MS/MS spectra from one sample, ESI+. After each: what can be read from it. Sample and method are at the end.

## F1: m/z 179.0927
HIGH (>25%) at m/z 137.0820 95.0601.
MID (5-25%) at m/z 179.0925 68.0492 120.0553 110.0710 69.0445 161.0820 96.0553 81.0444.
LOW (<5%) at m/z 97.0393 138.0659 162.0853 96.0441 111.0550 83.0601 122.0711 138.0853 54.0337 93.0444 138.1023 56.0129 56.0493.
Ion formula C8H11N4O+; adduct and structure open. Observed at 667 s.
Peak assignments: 68.0492 C4H6N+; 69.0445 C3H5N2+; 81.0444 C4H5N2+ loss of C4H6N2O; 95.0601 C5H7N2+ loss of C3H4N2O; 96.0553 C4H6N3+ loss of C4H5NO; 110.0710 C5H8N3+ loss of C3H3NO; 120.0553 C6H6N3+ loss of C2H5NO; 137.0820 C6H9N4+ loss of C2H2O; 161.0820 C8H9N4+ loss of H2O; 179.0925 C8H11N4O+ precursor

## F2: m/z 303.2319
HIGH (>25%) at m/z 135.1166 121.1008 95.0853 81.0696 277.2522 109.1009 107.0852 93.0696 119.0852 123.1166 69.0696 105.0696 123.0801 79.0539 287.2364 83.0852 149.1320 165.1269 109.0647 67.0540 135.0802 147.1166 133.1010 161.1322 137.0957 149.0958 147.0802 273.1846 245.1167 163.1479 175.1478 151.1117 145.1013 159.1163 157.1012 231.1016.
Ion formula C20H31O2+; adduct and structure open. Observed at 665 s.
Possible structures for C20H30O2 [M+H]+ (probability): Norethandrolone, CCC1(O)CCC2C3CCC4=CC(=O)CCC4C3CCC21C 12%; CC1=CCC(=O)C(C)=CC2C(CCC(C)CC(=O)C1)C2(C)C 3%; none of these 85%
Peak assignments: 67.0540 C5H7+; 69.0696 C5H9+; 79.0539 C6H7+; 81.0696 C6H9+; 83.0852 C6H11+; 93.0696 C7H9+; 95.0853 C7H11+; 105.0696 C8H9+; 107.0852 C8H11+; 109.0647 C7H9O+; 109.1009 C8H13+; 119.0852 C9H11+; 121.1008 C9H13+; 123.0801 C8H11O+; 123.1166 C9H15+; 133.1010 C10H13+; 135.0802 C9H11O+; 135.1166 C10H15+; 137.0957 C9H13O+; 145.1013 C11H13+; 147.0802 C10H11O+; 147.1166 C11H15+; 149.0958 C10H13O+; 149.1320 C11H17+; 151.1117 C10H15O+; 157.1012 C12H13+; 159.1163 C12H15+; 161.1322 C12H17+; 163.1479 C12H19+; 165.1269 C11H17O+; 175.1478 C13H19+; 273.1846 C18H25O2+ loss of C2H6

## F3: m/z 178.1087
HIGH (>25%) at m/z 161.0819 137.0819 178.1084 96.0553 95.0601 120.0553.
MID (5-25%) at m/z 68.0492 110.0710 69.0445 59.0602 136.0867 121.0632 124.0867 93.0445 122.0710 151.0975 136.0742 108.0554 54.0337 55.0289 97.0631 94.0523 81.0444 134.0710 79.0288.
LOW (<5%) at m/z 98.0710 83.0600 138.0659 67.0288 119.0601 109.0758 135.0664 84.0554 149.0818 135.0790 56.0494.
Ion formula C8H12N5+; adduct and structure open. Observed at 666 s.
Peak assignments: 54.0337 C3H4N+; 55.0289 C2H3N2+; 59.0602 C2H7N2+; 68.0492 C4H6N+; 69.0445 C3H5N2+; 79.0288 C4H3N2+ loss of C4H9N3; 81.0444 C4H5N2+ loss of C4H7N3; 83.0600 C4H7N2+ loss of C4H5N3; 93.0445 C5H5N2+ loss of C3H7N3; 95.0601 C5H7N2+ loss of C3H5N3; 96.0553 C4H6N3+ loss of C4H6N2; 98.0710 C4H8N3+ loss of C4H4N2; 108.0554 C5H6N3+ loss of C3H6N2; 110.0710 C5H8N3+ loss of C3H4N2; 120.0553 C6H6N3+ loss of C2H6N2; 121.0632 C6H7N3+•; 122.0710 C6H8N3+ loss of C2H4N2; 124.0867 C6H10N3+ loss of C2H2N2; 134.0710 C7H8N3+ loss of CH4N2; 136.0867 C7H10N3+ loss of CH2N2; 137.0819 C6H9N4+ loss of C2H3N; 151.0975 C7H11N4+ loss of HCN; 161.0819 C8H9N4+ loss of NH3; 178.1084 C8H12N5+ precursor

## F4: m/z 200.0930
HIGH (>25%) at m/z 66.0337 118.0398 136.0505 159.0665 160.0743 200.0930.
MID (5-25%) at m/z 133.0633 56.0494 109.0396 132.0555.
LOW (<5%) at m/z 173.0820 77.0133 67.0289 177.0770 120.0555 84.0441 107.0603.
Ion formula C10H10N5+; adduct and structure open. Observed at 665 s.
Peak assignments: 56.0494 C3H6N+; 66.0337 C4H4N+; 77.0133 C4HN2+; 118.0398 C6H4N3+ loss of C4H6N2; 132.0555 C7H6N3+ loss of C3H4N2; 133.0633 C7H7N3+•; 159.0665 C8H7N4+ loss of C2H3N; 160.0743 C8H8N4+•; 173.0820 C9H9N4+ loss of HCN; 200.0930 C10H10N5+ precursor

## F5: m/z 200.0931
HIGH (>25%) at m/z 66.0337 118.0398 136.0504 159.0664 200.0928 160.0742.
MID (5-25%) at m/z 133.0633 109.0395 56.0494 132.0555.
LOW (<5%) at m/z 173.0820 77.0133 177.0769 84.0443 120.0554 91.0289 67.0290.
Ion formula C10H10N5+; adduct and structure open. Observed at 659 s.
Peak assignments: 56.0494 C3H6N+; 66.0337 C4H4N+; 118.0398 C6H4N3+ loss of C4H6N2; 132.0555 C7H6N3+ loss of C3H4N2; 133.0633 C7H7N3+•; 159.0664 C8H7N4+ loss of C2H3N; 160.0742 C8H8N4+•; 173.0820 C9H9N4+ loss of HCN; 200.0928 C10H10N5+ precursor

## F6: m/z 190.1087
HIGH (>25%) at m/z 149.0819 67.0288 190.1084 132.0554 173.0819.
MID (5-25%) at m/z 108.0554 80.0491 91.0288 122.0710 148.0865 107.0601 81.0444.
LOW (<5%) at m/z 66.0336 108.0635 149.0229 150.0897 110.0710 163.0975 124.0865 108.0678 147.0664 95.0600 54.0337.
Ion formula C9H12N5+; adduct and structure open. Observed at 664 s.
Peak assignments: 66.0336 C4H4N+; 67.0288 C3H3N2+; 80.0491 C5H6N+; 81.0444 C4H5N2+; 91.0288 C5H3N2+ loss of C4H9N3; 107.0601 C6H7N2+ loss of C3H5N3; 108.0554 C5H6N3+ loss of C4H6N2; 122.0710 C6H8N3+ loss of C3H4N2; 132.0554 C7H6N3+ loss of C2H6N2; 148.0865 C8H10N3+ loss of CH2N2; 149.0819 C7H9N4+ loss of C2H3N; 173.0819 C9H9N4+ loss of NH3; 190.1084 C9H12N5+ precursor

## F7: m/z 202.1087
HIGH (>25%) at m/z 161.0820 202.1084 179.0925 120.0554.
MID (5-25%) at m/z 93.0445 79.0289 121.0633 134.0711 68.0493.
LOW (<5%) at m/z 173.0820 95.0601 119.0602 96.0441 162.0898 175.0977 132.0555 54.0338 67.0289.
Ion formula C10H12N5+; adduct and structure open. Observed at 666 s.
Peak assignments: 68.0493 C4H6N+; 79.0289 C4H3N2+; 93.0445 C5H5N2+; 120.0554 C6H6N3+ loss of C4H6N2; 134.0711 C7H8N3+ loss of C3H4N2; 161.0820 C8H9N4+ loss of C2H3N; 173.0820 C9H9N4+ loss of CH3N; 202.1084 C10H12N5+ precursor

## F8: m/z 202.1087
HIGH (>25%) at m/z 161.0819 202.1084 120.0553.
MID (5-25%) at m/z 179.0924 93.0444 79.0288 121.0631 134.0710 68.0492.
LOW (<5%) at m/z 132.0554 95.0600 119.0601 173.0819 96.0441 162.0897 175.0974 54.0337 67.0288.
Ion formula C10H12N5+; adduct and structure open. Observed at 660 s.
Peak assignments: 68.0492 C4H6N+; 79.0288 C4H3N2+; 93.0444 C5H5N2+; 120.0553 C6H6N3+ loss of C4H6N2; 134.0710 C7H8N3+ loss of C3H4N2; 161.0819 C8H9N4+ loss of C2H3N; 202.1084 C10H12N5+ precursor

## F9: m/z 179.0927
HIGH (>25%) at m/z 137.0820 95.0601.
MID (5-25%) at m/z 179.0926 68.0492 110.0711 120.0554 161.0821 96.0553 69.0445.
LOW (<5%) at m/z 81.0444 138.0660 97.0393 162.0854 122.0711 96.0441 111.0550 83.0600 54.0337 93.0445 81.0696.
Ion formula C8H11N4O+; adduct and structure open. Observed at 660 s.
Peak assignments: 68.0492 C4H6N+; 69.0445 C3H5N2+; 81.0444 C4H5N2+ loss of C4H6N2O; 95.0601 C5H7N2+ loss of C3H4N2O; 96.0553 C4H6N3+ loss of C4H5NO; 97.0393 C4H5N2O+ loss of C4H6N2; 110.0711 C5H8N3+ loss of C3H3NO; 120.0554 C6H6N3+ loss of C2H5NO; 137.0820 C6H9N4+ loss of C2H2O; 138.0660 C6H8N3O+ loss of C2H3N; 161.0821 C8H9N4+ loss of H2O; 179.0926 C8H11N4O+ precursor

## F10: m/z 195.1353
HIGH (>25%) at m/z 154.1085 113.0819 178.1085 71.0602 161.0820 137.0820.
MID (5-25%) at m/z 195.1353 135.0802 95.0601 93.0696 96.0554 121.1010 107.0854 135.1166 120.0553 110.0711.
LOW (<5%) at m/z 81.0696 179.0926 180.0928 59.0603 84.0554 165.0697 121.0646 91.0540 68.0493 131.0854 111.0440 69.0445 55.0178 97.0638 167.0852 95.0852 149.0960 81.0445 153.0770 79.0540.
Ion formula C8H15N6+; adduct and structure open. Observed at 659 s.
Peak assignments: 59.0603 C2H7N2+; 71.0602 C3H7N2+; 84.0554 C3H6N3+; 95.0601 C5H7N2+; 96.0554 C4H6N3+ loss of C4H9N3; 110.0711 C5H8N3+ loss of C3H7N3; 113.0819 C4H9N4+ loss of C4H6N2; 120.0553 C6H6N3+ loss of C2H9N3; 137.0820 C6H9N4+ loss of C2H6N2; 154.1085 C6H12N5+ loss of C2H3N; 178.1085 C8H12N5+ loss of NH3; 195.1353 C8H15N6+ precursor

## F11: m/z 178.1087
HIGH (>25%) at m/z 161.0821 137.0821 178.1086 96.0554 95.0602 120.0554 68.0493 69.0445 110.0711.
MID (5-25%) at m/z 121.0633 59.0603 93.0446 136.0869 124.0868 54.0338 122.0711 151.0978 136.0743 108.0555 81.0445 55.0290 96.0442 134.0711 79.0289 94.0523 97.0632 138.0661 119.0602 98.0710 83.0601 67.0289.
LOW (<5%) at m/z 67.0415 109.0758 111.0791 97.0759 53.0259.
Ion formula C8H12N5+; adduct and structure open. Observed at 659 s.
Peak assignments: 54.0338 C3H4N+; 55.0290 C2H3N2+; 59.0603 C2H7N2+; 67.0289 C3H3N2+; 68.0493 C4H6N+; 69.0445 C3H5N2+; 79.0289 C4H3N2+ loss of C4H9N3; 81.0445 C4H5N2+ loss of C4H7N3; 83.0601 C4H7N2+ loss of C4H5N3; 93.0446 C5H5N2+ loss of C3H7N3; 95.0602 C5H7N2+ loss of C3H5N3; 96.0554 C4H6N3+ loss of C4H6N2; 98.0710 C4H8N3+ loss of C4H4N2; 108.0555 C5H6N3+ loss of C3H6N2; 110.0711 C5H8N3+ loss of C3H4N2; 119.0602 C7H7N2+ loss of CH5N3; 120.0554 C6H6N3+ loss of C2H6N2; 121.0633 C6H7N3+•; 122.0711 C6H8N3+ loss of C2H4N2; 124.0868 C6H10N3+ loss of C2H2N2; 134.0711 C7H8N3+ loss of CH4N2; 136.0743 C6H8N4+•; 136.0869 C7H10N3+ loss of CH2N2; 137.0821 C6H9N4+ loss of C2H3N; 151.0978 C7H11N4+ loss of HCN; 161.0821 C8H9N4+ loss of NH3; 178.1086 C8H12N5+ precursor

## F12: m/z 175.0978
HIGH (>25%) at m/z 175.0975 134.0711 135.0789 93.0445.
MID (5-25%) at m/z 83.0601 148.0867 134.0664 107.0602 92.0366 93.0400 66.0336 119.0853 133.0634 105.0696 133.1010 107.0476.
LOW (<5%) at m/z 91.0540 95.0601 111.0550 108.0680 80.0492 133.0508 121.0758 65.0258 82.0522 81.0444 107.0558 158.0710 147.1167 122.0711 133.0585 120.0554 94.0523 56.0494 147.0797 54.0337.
Ion formula C9H11N4+; adduct and structure open. Observed at 666 s.
Peak assignments: 54.0337 C3H4N+; 56.0494 C3H6N+; 66.0336 C4H4N+; 80.0492 C5H6N+ loss of C4H5N3; 81.0444 C4H5N2+ loss of C5H6N2; 83.0601 C4H7N2+ loss of C5H4N2; 91.0540 C7H7+ loss of C2H4N4; 92.0366 C5H4N2+•; 93.0445 C5H5N2+ loss of C4H6N2; 95.0601 C5H7N2+ loss of C4H4N2; 107.0476 C5H5N3+•; 107.0602 C6H7N2+ loss of C3H4N2; 120.0554 C6H6N3+ loss of C3H5N; 121.0758 C7H9N2+ loss of C2H2N2; 122.0711 C6H8N3+ loss of C3H3N; 133.0508 C6H5N4+ loss of C3H6; 133.0634 C7H7N3+•; 134.0711 C7H8N3+ loss of C2H3N; 135.0789 C7H9N3+•; 148.0867 C8H10N3+ loss of HCN; 158.0710 C9H8N3+ loss of NH3; 175.0975 C9H11N4+ precursor

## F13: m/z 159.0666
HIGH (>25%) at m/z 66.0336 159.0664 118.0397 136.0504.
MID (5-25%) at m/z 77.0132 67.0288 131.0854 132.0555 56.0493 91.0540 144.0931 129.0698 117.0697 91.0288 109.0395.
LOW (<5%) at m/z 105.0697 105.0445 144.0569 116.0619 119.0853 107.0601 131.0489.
Ion formula C8H7N4+; adduct and structure open. Observed at 659 s.
Peak assignments: 66.0336 C4H4N+ loss of C4H3N3; 67.0288 C3H3N2+ loss of C5H4N2; 77.0132 C4HN2+ loss of C4H6N2; 91.0288 C5H3N2+ loss of C3H4N2; 118.0397 C6H4N3+ loss of C2H3N; 132.0555 C7H6N3+ loss of HCN; 159.0664 C8H7N4+ precursor

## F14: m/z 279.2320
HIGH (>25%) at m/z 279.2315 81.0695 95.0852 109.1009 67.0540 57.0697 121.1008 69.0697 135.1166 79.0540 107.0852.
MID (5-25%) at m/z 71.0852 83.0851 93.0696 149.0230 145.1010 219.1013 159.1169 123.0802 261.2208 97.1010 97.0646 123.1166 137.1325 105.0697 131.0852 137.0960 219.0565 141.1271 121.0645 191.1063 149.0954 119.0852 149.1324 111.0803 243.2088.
Ion formula C18H31O2+; adduct and structure open. Observed at 664 s.
Peak assignments: 57.0697 C4H9+; 67.0540 C5H7+; 69.0697 C5H9+; 71.0852 C5H11+; 79.0540 C6H7+; 81.0695 C6H9+; 83.0851 C6H11+; 93.0696 C7H9+; 95.0852 C7H11+; 97.0646 C6H9O+; 97.1010 C7H13+; 105.0697 C8H9+; 107.0852 C8H11+; 109.1009 C8H13+; 111.0803 C7H11O+; 119.0852 C9H11+; 121.0645 C8H9O+; 121.1008 C9H13+; 123.0802 C8H11O+; 123.1166 C9H15+; 131.0852 C10H11+; 135.1166 C10H15+; 137.0960 C9H13O+; 137.1325 C10H17+; 141.1271 C9H17O+; 145.1010 C11H13+; 149.0954 C10H13O+; 149.1324 C11H17+; 261.2208 C18H29O+ loss of H2O; 279.2315 C18H31O2+ precursor

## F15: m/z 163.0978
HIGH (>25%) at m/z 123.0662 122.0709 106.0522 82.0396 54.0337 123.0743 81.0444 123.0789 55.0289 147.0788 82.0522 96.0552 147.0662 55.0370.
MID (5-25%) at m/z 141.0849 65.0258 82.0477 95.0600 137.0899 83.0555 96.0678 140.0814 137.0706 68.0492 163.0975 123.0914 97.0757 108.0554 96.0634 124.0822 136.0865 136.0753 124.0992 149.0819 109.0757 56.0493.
Ion formula C8H11N4+; adduct and structure open. Observed at 661 s.
Peak assignments: 54.0337 C3H4N+; 55.0289 C2H3N2+; 56.0493 C3H6N+; 65.0258 C4H3N+•; 68.0492 C4H6N+ loss of C4H5N3; 81.0444 C4H5N2+ loss of C4H6N2; 82.0396 C3H4N3+ loss of C5H7N; 95.0600 C5H7N2+ loss of C3H4N2; 96.0552 C4H6N3+ loss of C4H5N; 97.0757 C5H9N2+ loss of C3H2N2; 106.0522 C6H6N2+•; 109.0757 C6H9N2+ loss of C2H2N2; 122.0709 C6H8N3+ loss of C2H3N; 123.0662 C5H7N4+ loss of C3H4; 123.0789 C6H9N3+•; 123.0914 C7H11N2+ loss of CN2; 136.0865 C7H10N3+ loss of HCN; 147.0662 C7H7N4+ loss of CH4; 147.0788 C8H9N3+•; 163.0975 C8H11N4+ precursor

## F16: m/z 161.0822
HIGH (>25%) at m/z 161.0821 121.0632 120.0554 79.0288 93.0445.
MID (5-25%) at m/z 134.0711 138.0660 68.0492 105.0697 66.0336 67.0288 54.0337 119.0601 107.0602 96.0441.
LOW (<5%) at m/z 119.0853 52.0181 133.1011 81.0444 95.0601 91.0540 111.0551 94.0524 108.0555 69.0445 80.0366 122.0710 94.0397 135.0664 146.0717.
Ion formula C8H9N4+; adduct and structure open. Observed at 664 s.
Peak assignments: 52.0181 C3H2N+; 54.0337 C3H4N+; 66.0336 C4H4N+ loss of C4H5N3; 67.0288 C3H3N2+ loss of C5H6N2; 68.0492 C4H6N+ loss of C4H3N3; 79.0288 C4H3N2+ loss of C4H6N2; 81.0444 C4H5N2+ loss of C4H4N2; 93.0445 C5H5N2+ loss of C3H4N2; 95.0601 C5H7N2+ loss of C3H2N2; 107.0602 C6H7N2+ loss of C2H2N2; 119.0601 C7H7N2+ loss of CH2N2; 120.0554 C6H6N3+ loss of C2H3N; 121.0632 C6H7N3+•; 134.0711 C7H8N3+ loss of HCN; 161.0821 C8H9N4+ precursor

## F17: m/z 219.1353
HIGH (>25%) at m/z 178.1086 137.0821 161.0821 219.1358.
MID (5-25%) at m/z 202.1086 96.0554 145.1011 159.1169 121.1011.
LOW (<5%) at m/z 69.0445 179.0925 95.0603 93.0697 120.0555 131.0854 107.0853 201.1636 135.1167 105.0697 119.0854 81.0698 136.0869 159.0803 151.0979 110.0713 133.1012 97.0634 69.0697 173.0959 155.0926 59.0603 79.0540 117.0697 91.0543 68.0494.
Ion formula C10H15N6+; adduct and structure open. Observed at 662 s.
Peak assignments: 69.0445 C3H5N2+; 95.0603 C5H7N2+; 96.0554 C4H6N3+; 120.0555 C6H6N3+ loss of C4H9N3; 137.0821 C6H9N4+ loss of C4H6N2; 161.0821 C8H9N4+ loss of C2H6N2; 178.1086 C8H12N5+ loss of C2H3N; 202.1086 C10H12N5+ loss of NH3; 219.1358 C10H15N6+ precursor

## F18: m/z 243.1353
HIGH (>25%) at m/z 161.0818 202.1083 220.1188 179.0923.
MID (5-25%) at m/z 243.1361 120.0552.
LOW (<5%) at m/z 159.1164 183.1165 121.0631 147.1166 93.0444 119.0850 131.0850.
Ion formula C12H15N6+; adduct and structure open. Another ion of the same compound would help confirm this. Observed at 661 s.
Peak assignments: 120.0552 C6H6N3+; 161.0818 C8H9N4+ loss of C4H6N2; 202.1083 C10H12N5+ loss of C2H3N; 243.1361 C12H15N6+ precursor

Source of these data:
Mass spectrometer: Orbitrap Fusion Lumos
This injection: method: positive mode, MS2, Orbitrap Fusion Lumos; material: algal extract mixed with marine dissolved organic matter
Data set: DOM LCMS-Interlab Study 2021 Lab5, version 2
